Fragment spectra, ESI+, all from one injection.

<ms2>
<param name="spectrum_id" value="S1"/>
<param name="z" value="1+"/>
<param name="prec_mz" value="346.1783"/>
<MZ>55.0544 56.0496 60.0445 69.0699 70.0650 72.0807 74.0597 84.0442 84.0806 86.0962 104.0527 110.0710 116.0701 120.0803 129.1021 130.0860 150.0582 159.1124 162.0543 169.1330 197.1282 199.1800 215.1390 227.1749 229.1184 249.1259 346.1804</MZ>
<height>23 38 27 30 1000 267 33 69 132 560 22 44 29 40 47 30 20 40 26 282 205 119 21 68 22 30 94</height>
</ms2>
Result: Ion C15H28N3O4S+, likely [M+H]+ of C15H27N3O4S; structure open. Confidence 0.95. It comes off at 2.0 min.
Peaks:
  70.0650 C4H8N+
  72.0807 C4H10N+
  84.0442 C4H6NO+
  84.0806 C5H10N+
  86.0962 C5H12N+
  110.0710 C5H8N3+
  120.0803 C8H10N+
  129.1021 C6H13N2O+
  169.1330 C9H17N2O+
  197.1282 C10H17N2O2+
  199.1800 C11H23N2O+
  227.1749 C12H23N2O2+
  346.1804 precursor
Ranked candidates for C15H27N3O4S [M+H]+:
  Pro-Val-Met, CSCCC(NC(=O)C(NC(=O)C1CCCN1)C(C)C)C(=O)O, p=8%
  Pro-Met-Val, CSCCC(NC(=O)C1CCCN1)C(=O)NC(C(=O)O)C(C)C, p=3%
  something else, p=89%

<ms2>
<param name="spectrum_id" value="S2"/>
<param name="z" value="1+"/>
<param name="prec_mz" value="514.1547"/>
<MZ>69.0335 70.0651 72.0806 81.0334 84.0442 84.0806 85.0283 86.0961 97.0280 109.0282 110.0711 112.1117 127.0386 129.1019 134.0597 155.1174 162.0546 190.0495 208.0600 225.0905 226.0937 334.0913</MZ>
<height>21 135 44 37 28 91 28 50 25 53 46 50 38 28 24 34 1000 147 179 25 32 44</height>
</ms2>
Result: Ion formula C22H28NO13+; adduct and structure open. Confidence 0.97. It comes off at 2.0 min.
Peaks:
  70.0651 C4H8N+
  72.0806 C4H10N+
  84.0806 C5H10N+
  86.0961 C5H12N+
  109.0282 C6H5O2+
  112.1117 C7H14N+
  162.0546 C9H8NO2+
  190.0495 C10H8NO3+
  208.0600 C10H10NO4+
  334.0913 C16H16NO7+

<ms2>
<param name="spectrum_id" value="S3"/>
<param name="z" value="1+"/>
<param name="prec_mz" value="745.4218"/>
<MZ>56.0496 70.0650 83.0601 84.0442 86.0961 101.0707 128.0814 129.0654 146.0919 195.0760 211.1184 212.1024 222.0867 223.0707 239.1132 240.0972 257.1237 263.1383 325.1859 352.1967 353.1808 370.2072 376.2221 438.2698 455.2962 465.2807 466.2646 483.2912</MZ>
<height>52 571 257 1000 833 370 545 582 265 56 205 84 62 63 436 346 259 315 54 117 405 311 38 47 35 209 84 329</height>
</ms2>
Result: Ion C36H57N8O9+, likely [M+H]+ of C36H56N8O9; structure open. Confidence 0.99. It comes off at 2.4 min.
Peaks:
  56.0496 C3H6N+
  70.0650 C4H8N+
  83.0601 C4H7N2+
  84.0442 C4H6NO+
  86.0961 C5H12N+
  101.0707 C4H9N2O+
  128.0814 C5H10N3O+
  129.0654 C5H9N2O2+
  146.0919 C5H12N3O2+
  195.0760 C9H11N2O3+
  211.1184 C9H15N4O2+
  212.1024 C9H14N3O3+
  222.0867 C10H12N3O3+
  223.0707 C10H11N2O4+
  239.1132 C10H15N4O3+
  240.0972 C10H14N3O4+
  257.1237 C10H17N4O4+
  263.1383 C14H19N2O3+
  466.2646 C22H36N5O6+
  483.2912 C22H39N6O6+

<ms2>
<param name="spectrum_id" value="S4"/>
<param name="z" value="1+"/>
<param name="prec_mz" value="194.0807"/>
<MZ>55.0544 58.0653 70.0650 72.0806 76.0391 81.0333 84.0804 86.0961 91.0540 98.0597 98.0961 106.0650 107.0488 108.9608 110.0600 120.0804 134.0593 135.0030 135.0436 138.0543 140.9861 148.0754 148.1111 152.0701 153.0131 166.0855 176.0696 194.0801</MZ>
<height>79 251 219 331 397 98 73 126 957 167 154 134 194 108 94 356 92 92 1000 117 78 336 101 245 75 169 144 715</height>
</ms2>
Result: Ion C10H12NO3+, likely [M+H]+ of C10H11NO3; structure open. Confidence 0.86. It comes off at 1.8 min.
Peaks:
  55.0544 C4H7+
  58.0653 C3H8N+
  70.0650 C4H8N+
  76.0391 C2H6NO2+
  81.0333 C5H5O+
  91.0540 C7H7+
  98.0597 C5H8NO+ (C5H4O2 lost)
  106.0650 C7H8N+ (C3H4O3 lost)
  107.0488 C7H7O+ (C3H5NO2 lost)
  110.0600 C6H8NO+ (C4H4O2 lost)
  120.0804 C8H10N+ (C2H2O3 lost)
  134.0593 C8H8NO+ (C2H4O2 lost)
  135.0436 C8H7O2+ (C2H5NO lost)
  138.0543 C7H8NO2+ (C3H4O lost)
  148.0754 C9H10NO+ (CH2O2 lost)
  152.0701 C8H10NO2+ (C2H2O lost)
  166.0855 C9H12NO2+ (CO lost)
  176.0696 C10H10NO2+ (H2O lost)
  194.0801 precursor
Ranked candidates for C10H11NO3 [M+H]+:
  Phenylacetylglycine, O=C(O)CNC(=O)Cc1ccccc1, p=48%
  N-acetyl-N-hydroxy-2-phenylacetamide, CC(=O)N(O)C(=O)Cc1ccccc1, p=4%
  something else, p=48%

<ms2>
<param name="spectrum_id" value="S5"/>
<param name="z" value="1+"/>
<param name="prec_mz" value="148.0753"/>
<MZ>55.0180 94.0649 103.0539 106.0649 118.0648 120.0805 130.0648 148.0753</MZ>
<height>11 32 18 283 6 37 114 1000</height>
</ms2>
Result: Ion C9H10NO+, likely [M+H]+ of C9H9NO; structure open. Confidence 1.00. It comes off at 2.4 min.
Peaks:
  94.0649 C6H8N+ (C3H2O lost)
  103.0539 C8H7+ (CH3NO lost)
  106.0649 C7H8N+ (C2H2O lost)
  120.0805 C8H10N+ (CO lost)
  130.0648 C9H8N+ (H2O lost)
  148.0753 precursor
Ranked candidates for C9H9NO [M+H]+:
  O=C1CCc2ccccc2N1, p=49%
  something else, p=51%

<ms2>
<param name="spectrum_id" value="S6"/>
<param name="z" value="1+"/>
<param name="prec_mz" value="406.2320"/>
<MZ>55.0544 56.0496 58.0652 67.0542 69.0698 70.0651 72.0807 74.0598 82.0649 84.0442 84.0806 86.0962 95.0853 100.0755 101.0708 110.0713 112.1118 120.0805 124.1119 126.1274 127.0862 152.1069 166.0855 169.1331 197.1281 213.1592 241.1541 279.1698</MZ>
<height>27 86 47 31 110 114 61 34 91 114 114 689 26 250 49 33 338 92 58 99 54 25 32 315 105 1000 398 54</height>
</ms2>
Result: Ion C21H32N3O5+, likely [M+H]+ of C21H31N3O5; structure open. Confidence 0.97. It comes off at 2.5 min.
Peaks:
  56.0496 C3H6N+
  58.0652 C3H8N+
  69.0698 C5H9+
  70.0651 C4H8N+
  72.0807 C4H10N+
  82.0649 C5H8N+
  84.0442 C4H6NO+
  84.0806 C5H10N+
  86.0962 C5H12N+
  100.0755 C5H10NO+
  101.0708 C4H9N2O+
  112.1118 C7H14N+
  120.0805 C8H10N+
  124.1119 C8H14N+
  126.1274 C8H16N+
  127.0862 C6H11N2O+
  169.1331 C9H17N2O+
  197.1281 C10H17N2O2+
  213.1592 C11H21N2O2+
  241.1541 C12H21N2O3+
  279.1698 C15H23N2O3+

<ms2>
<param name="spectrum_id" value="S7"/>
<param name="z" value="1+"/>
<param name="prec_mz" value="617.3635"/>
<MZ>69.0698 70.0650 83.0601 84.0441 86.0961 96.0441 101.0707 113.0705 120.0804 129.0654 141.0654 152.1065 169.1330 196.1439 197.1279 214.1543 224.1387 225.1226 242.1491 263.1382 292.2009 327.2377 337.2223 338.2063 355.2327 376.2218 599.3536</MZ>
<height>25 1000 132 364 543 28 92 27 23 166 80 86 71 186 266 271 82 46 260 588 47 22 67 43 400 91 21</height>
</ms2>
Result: Ion C31H49N6O7+, likely [M+H]+ of C31H48N6O7; structure open. Confidence 0.93. It comes off at 2.4 min.
Peaks:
  70.0650 C4H8N+
  83.0601 C4H7N2+
  84.0441 C4H6NO+
  86.0961 C5H12N+
  101.0707 C4H9N2O+
  129.0654 C5H9N2O2+
  141.0654 C6H9N2O2+
  152.1065 C9H14NO+
  169.1330 C9H17N2O+
  196.1439 C10H18N3O+
  197.1279 C10H17N2O2+
  214.1543 C10H20N3O2+
  224.1387 C11H18N3O2+
  225.1226 C11H17N2O3+
  242.1491 C11H20N3O3+
  263.1382 C14H19N2O3+
  292.2009 C16H26N3O2+
  338.2063 C17H28N3O4+
  355.2327 C17H31N4O4+
  376.2218 C20H30N3O4+

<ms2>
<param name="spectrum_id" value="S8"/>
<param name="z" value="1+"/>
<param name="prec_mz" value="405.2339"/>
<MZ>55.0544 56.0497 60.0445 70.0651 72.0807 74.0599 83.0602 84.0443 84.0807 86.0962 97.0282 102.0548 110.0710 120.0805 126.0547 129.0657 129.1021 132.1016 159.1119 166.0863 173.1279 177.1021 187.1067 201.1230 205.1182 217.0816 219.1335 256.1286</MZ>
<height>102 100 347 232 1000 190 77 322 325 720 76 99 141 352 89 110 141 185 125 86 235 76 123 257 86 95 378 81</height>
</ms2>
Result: Ion C17H33N4O7+, likely [M+H]+ of C17H32N4O7; structure open. Confidence 0.96. It comes off at 1.5 min.
Peaks:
  55.0544 C4H7+
  56.0497 C3H6N+
  60.0445 C2H6NO+
  70.0651 C4H8N+
  72.0807 C4H10N+
  74.0599 C3H8NO+
  83.0602 C4H7N2+
  84.0443 C4H6NO+
  84.0807 C5H10N+
  86.0962 C5H12N+
  97.0282 C5H5O2+
  102.0548 C4H8NO2+
  110.0710 C5H8N3+
  120.0805 C8H10N+
  126.0547 C6H8NO2+
  129.0657 C5H9N2O2+
  129.1021 C6H13N2O+
  132.1016 C6H14NO2+
  159.1119 C7H15N2O2+
  166.0863 C9H12NO2+
  173.1279 C8H17N2O2+
  177.1021 C10H13N2O+
  187.1067 C8H15N2O3+
  201.1230 C9H17N2O3+
  205.1182 C8H17N2O4+
  217.0816 C8H13N2O5+
  219.1335 C9H19N2O4+
  256.1286 C11H18N3O4+

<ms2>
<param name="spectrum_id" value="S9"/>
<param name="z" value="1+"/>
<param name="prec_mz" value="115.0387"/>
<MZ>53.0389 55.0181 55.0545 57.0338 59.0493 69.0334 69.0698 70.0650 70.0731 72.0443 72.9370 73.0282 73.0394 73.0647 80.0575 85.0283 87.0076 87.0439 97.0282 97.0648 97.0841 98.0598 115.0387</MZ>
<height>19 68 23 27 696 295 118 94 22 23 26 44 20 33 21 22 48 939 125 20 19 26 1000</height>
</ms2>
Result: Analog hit: 4-Hydroxy-6-methyl-2-pyrone | Cc1cc(O)cc(=O)o1 | [M+H]+ | delta -12.0000 | -C. Likely C5H6O3, observed as [M+H]+. The formula is firmer than the structure. It comes off at 1.7 min.
Peaks:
  53.0389 C4H5+ (CH2O3 lost)
  55.0181 C3H3O+ (C2H4O2 lost)
  59.0493 C3H7O+ (C2O2 lost)
  69.0334 C4H5O+ (CH2O2 lost)
  73.0282 C3H5O2+ (C2H2O lost)
  85.0283 C4H5O2+ (CH2O lost)
  87.0076 C3H3O3+ (C2H4 lost)
  87.0439 C4H7O2+ (CO lost)
  97.0282 C5H5O2+ (H2O lost)
  115.0387 precursor

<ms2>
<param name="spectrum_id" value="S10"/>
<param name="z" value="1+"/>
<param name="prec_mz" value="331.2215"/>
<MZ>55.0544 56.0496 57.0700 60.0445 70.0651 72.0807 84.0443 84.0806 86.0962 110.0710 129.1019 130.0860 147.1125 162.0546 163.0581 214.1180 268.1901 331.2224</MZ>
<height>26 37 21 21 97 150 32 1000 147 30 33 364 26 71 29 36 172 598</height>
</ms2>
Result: Ion C16H31N2O5+, likely [M+H]+ of C16H30N2O5; structure open. Class: Carboxylic acids and derivatives. Confidence 0.94. It comes off at 1.8 min.
Peaks:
  70.0651 C4H8N+
  72.0807 C4H10N+
  84.0806 C5H10N+
  86.0962 C5H12N+
  130.0860 C6H12NO2+
  162.0546 C9H8NO2+
  268.1901 C15H26NO3+ (CH5NO2 lost)
  331.2224 precursor
Ranked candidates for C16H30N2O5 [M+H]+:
  NC(CCCCNC(=O)CCCCCCCCC(=O)O)C(=O)O (in silico), p=12%
  NCCCCC(NC(=O)CCCCCCCCC(=O)O)C(=O)O (in silico), p=7%
  something else, p=81%

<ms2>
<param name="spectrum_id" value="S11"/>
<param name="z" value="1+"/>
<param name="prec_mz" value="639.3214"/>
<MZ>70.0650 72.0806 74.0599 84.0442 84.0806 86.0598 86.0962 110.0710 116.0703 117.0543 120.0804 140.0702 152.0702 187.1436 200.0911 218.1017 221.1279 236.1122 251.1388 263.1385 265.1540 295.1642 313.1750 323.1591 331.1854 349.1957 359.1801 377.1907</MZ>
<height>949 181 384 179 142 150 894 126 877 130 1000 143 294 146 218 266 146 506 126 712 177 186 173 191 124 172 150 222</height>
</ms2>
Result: Ion C30H47N4O11+, likely [M+H]+ of C30H46N4O11; structure open. Confidence 0.99. It comes off at 2.3 min.
Peaks:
  70.0650 C4H8N+
  72.0806 C4H10N+
  74.0599 C3H8NO+
  84.0442 C4H6NO+
  84.0806 C5H10N+
  86.0598 C4H8NO+
  86.0962 C5H12N+
  110.0710 C5H8N3+
  116.0703 C5H10NO2+
  117.0543 C5H9O3+
  120.0804 C8H10N+
  140.0702 C7H10NO2+
  152.0702 C8H10NO2+
  187.1436 C9H19N2O2+
  200.0911 C9H14NO4+
  218.1017 C9H16NO5+
  221.1279 C12H17N2O2+
  236.1122 C9H18NO6+
  251.1388 C13H19N2O3+
  263.1385 C14H19N2O3+
  265.1540 C14H21N2O3+
  295.1642 C15H23N2O4+
  313.1750 C15H25N2O5+
  323.1591 C16H23N2O5+
  331.1854 C15H27N2O6+
  349.1957 C15H29N2O7+
  359.1801 C16H27N2O7+
  377.1907 C16H29N2O8+
Ranked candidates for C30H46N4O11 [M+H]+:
  CCC(C)C(NC(=O)C(NCC(=O)C(O)C(O)C(O)CO)C(C)O)C(=O)NC(Cc1ccccc1)C(=O)N1CCCC1C(=O)O (in silico), p=20%
  something else, p=80%

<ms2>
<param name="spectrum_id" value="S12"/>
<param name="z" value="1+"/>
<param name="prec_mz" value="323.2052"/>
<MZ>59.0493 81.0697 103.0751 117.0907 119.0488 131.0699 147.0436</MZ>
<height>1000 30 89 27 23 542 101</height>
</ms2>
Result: Ion C15H31O7+, likely [M+H]+ of C15H30O7; structure open. Confidence 0.94. It comes off at 2.5 min.
Peaks:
  59.0493 C3H7O+
  103.0751 C5H11O2+
  131.0699 C6H11O3+
  147.0436 C9H7O2+

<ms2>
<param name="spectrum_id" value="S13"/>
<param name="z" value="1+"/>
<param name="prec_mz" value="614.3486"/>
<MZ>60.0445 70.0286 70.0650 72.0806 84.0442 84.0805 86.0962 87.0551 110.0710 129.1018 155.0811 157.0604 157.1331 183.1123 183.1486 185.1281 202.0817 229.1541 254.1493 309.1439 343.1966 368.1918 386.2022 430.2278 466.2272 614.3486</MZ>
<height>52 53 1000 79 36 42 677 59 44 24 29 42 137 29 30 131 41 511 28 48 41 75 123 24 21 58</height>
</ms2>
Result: Ion C27H48N7O9+, likely [M+H]+ of C27H47N7O9; structure open. Confidence 0.98. It comes off at 2.2 min.
Peaks:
  60.0445 C2H6NO+
  70.0286 C3H4NO+
  70.0650 C4H8N+
  72.0806 C4H10N+
  84.0805 C5H10N+
  86.0962 C5H12N+
  87.0551 C3H7N2O+
  110.0710 C5H8N3+
  157.0604 C6H9N2O3+
  157.1331 C8H17N2O+
  185.1281 C9H17N2O2+
  202.0817 C7H12N3O4+
  229.1541 C11H21N2O3+
  309.1439 C15H21N2O5+
  386.2022 C16H28N5O6+
  614.3486 precursor

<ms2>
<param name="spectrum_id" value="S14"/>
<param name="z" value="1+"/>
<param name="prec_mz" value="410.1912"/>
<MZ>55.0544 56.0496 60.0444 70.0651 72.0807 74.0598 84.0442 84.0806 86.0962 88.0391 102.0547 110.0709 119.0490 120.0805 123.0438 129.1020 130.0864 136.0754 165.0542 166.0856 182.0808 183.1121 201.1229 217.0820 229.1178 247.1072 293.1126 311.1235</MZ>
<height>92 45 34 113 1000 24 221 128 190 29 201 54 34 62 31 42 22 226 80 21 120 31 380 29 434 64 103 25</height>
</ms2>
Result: Ion C19H28N3O7+, likely [M+H]+ of C19H27N3O7; structure open. Confidence 0.98. It comes off at 2.0 min.
Peaks:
  55.0544 C4H7+
  56.0496 C3H6N+
  70.0651 C4H8N+
  72.0807 C4H10N+
  84.0442 C4H6NO+
  84.0806 C5H10N+
  86.0962 C5H12N+
  102.0547 C4H8NO2+
  110.0709 C5H8N3+
  120.0805 C8H10N+
  129.1020 C6H13N2O+
  136.0754 C8H10NO+
  165.0542 C9H9O3+
  182.0808 C9H12NO3+
  201.1229 C9H17N2O3+
  229.1178 C10H17N2O4+
  247.1072 C13H15N2O3+
  293.1126 C14H17N2O5+
Ranked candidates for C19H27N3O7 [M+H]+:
  Val-Glu-Tyr, CC(C)C(N)C(=O)NC(CCC(=O)O)C(=O)NC(Cc1ccc(O)cc1)C(=O)O, p=48%
  Glu-Val-Tyr, CC(C)C(NC(=O)C(N)CCC(=O)O)C(=O)NC(Cc1ccc(O)cc1)C(=O)O, p=8%
  something else, p=44%

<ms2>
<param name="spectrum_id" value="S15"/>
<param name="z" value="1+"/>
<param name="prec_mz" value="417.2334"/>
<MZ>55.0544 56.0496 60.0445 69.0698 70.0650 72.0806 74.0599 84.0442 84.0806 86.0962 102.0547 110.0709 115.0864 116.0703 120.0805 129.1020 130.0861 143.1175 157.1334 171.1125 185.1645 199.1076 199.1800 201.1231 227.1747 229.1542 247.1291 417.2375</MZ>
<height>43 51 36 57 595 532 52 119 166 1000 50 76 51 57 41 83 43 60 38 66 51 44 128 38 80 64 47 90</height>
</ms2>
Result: Ion C18H33N4O7+, likely [M+H]+ of C18H32N4O7; structure open. Class: Polypeptides. Confidence 0.97. It comes off at 2.0 min.
Peaks:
  55.0544 C4H7+
  56.0496 C3H6N+
  69.0698 C5H9+
  70.0650 C4H8N+
  72.0806 C4H10N+
  74.0599 C3H8NO+
  84.0442 C4H6NO+
  84.0806 C5H10N+
  86.0962 C5H12N+
  102.0547 C4H8NO2+
  110.0709 C5H8N3+
  115.0864 C5H11N2O+
  116.0703 C5H10NO2+
  120.0805 C8H10N+
  129.1020 C6H13N2O+
  130.0861 C6H12NO2+
  143.1175 C7H15N2O+
  171.1125 C8H15N2O2+
  185.1645 C10H21N2O+
  199.1076 C9H15N2O3+
  199.1800 C11H23N2O+
  227.1747 C12H23N2O2+
  229.1542 C11H21N2O3+
  247.1291 C10H19N2O5+
  417.2375 precursor

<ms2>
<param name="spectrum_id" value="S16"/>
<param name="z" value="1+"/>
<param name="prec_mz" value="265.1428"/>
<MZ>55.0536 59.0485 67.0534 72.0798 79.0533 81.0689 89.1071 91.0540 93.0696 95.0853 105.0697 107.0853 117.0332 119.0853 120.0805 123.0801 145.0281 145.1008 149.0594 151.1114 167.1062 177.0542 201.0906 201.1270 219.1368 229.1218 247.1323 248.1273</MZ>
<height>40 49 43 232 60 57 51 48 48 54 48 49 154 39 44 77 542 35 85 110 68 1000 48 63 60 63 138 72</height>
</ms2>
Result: Ion formula C15H21O4+; adduct and structure open. Confidence 1.00. It comes off at 2.5 min.
Peaks:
  59.0485 C3H7O+
  67.0534 C5H7+
  79.0533 C6H7+
  81.0689 C6H9+
  91.0540 C7H7+
  93.0696 C7H9+
  95.0853 C7H11+
  105.0697 C8H9+
  107.0853 C8H11+
  117.0332 C8H5O+
  123.0801 C8H11O+
  145.0281 C9H5O2+
  149.0594 C9H9O2+
  151.1114 C10H15O+
  167.1062 C10H15O2+ (C5H6O2 lost)
  177.0542 C10H9O3+ (C5H12O lost)
  201.0906 C13H13O2+ (C2H8O2 lost)
  201.1270 C14H17O+ (CH2O2 + H2O lost)
  219.1368 C14H19O2+ (CH2O2 lost)
  229.1218 C15H17O2+ (2 H2O lost)
  247.1323 C15H19O3+ (H2O lost)

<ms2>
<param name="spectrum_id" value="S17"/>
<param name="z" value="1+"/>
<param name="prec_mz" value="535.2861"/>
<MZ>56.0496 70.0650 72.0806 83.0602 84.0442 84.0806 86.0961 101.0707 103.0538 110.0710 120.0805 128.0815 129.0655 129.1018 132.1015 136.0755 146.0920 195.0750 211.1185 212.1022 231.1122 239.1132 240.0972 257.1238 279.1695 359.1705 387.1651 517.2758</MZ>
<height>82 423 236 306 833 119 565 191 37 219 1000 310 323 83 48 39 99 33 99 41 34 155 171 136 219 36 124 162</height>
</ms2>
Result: Ion C25H39N6O7+, likely [M+H]+ of C25H38N6O7; structure open. Confidence 0.99. It comes off at 2.3 min.
Peaks:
  56.0496 C3H6N+
  70.0650 C4H8N+
  72.0806 C4H10N+
  83.0602 C4H7N2+
  84.0442 C4H6NO+
  84.0806 C5H10N+
  86.0961 C5H12N+
  101.0707 C4H9N2O+
  110.0710 C5H8N3+
  120.0805 C8H10N+
  128.0815 C5H10N3O+
  129.0655 C5H9N2O2+
  129.1018 C6H13N2O+
  132.1015 C6H14NO2+
  146.0920 C5H12N3O2+
  211.1185 C9H15N4O2+
  212.1022 C9H14N3O3+
  239.1132 C10H15N4O3+
  240.0972 C10H14N3O4+
  257.1238 C10H17N4O4+
  279.1695 C15H23N2O3+
  387.1651 C19H23N4O5+
  517.2758 C25H37N6O6+ (H2O lost)
Ranked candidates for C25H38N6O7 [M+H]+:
  CCC(C)C(NC(=O)C(Cc1ccccc1)NC(=O)C(CCC(N)=O)NC(=O)C(N)CCC(N)=O)C(=O)O (in silico), p=7%
  CC(C)CC(NC(=O)C(Cc1ccccc1)NC(=O)C(CCC(N)=O)NC(=O)C(N)CCC(N)=O)C(=O)O (in silico), p=7%
  something else, p=86%

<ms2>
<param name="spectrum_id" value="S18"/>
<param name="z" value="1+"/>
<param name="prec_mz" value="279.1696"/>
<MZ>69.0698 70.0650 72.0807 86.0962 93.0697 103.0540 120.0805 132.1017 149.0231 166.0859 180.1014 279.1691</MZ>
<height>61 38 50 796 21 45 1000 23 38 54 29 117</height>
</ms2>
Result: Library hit: H-Leu-Phe-OH; C15H22N2O3; [M+H]+; CC(C)CC(N)C(=O)NC(Cc1ccccc1)C(=O)O. Stereochemistry is not determined. It comes off at 2.4 min.
Peaks:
  69.0698 C5H9+
  86.0962 C5H12N+
  103.0540 C8H7+
  120.0805 C8H10N+
  166.0859 C9H12NO2+
  279.1691 precursor

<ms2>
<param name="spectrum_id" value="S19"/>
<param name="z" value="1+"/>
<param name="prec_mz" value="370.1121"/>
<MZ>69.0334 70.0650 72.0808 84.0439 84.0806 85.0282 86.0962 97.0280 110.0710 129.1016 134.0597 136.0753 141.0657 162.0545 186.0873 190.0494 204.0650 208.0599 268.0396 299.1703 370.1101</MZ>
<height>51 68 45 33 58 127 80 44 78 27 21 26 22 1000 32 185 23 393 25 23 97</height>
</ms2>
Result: Ion C16H20NO9+, likely [M+H]+ of C16H19NO9; structure open. Confidence 1.00. It comes off at 1.8 min.
Peaks:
  69.0334 C4H5O+
  70.0650 C4H8N+
  72.0808 C4H10N+
  84.0806 C5H10N+
  85.0282 C4H5O2+
  86.0962 C5H12N+
  97.0280 C5H5O2+
  162.0545 C9H8NO2+
  190.0494 C10H8NO3+
  208.0599 C10H10NO4+
  370.1101 precursor
Ranked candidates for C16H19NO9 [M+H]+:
  7-hydroxy-2-oxindole-3-acetic acid beta-glucoside, O=C(O)CC1C(=O)Nc2c(OC3OC(CO)C(O)C(O)C3O)cccc21, p=22%
  something else, p=78%

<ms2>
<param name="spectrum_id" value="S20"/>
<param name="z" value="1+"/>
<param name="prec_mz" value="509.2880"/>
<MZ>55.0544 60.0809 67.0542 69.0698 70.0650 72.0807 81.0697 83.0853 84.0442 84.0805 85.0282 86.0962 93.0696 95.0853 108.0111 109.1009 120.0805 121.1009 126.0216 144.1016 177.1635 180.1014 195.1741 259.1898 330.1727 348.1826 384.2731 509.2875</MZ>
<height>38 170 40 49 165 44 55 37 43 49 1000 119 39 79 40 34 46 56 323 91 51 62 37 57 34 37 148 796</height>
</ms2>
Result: Ion C23H45N2O8S+, likely [M+H]+ of C23H44N2O8S; structure open. Confidence 0.98. It comes off at 2.5 min.
Peaks:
  60.0809 C3H10N+
  69.0698 C5H9+
  70.0650 C4H8N+
  72.0807 C4H10N+
  81.0697 C6H9+
  84.0442 C4H6NO+
  84.0805 C5H10N+
  85.0282 C4H5O2+
  86.0962 C5H12N+
  95.0853 C7H11+
  120.0805 C8H10N+
  121.1009 C9H13+
  126.0216 C2H8NO3S+
  144.1016 C7H14NO2+
  177.1635 C13H21+
  180.1014 C10H14NO2+
  259.1898 C14H27O4+
  384.2731 C21H38NO5+
  509.2875 precursor
Ranked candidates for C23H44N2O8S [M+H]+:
  C[N+](C)(C)CC(CC(=O)[O-])OC(=O)CCCCCCCCCCCCC(=O)NCCS(=O)(=O)O (in silico), p=22%
  something else, p=78%

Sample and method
Source: Mus musculus
Acquired on: Q Exactive
This injection: material: stomach tissue; method: C8 reverse phase, positive ESI, Q Exactive Plus, ddMS2
Study: Mice GIMap Stomach Positive
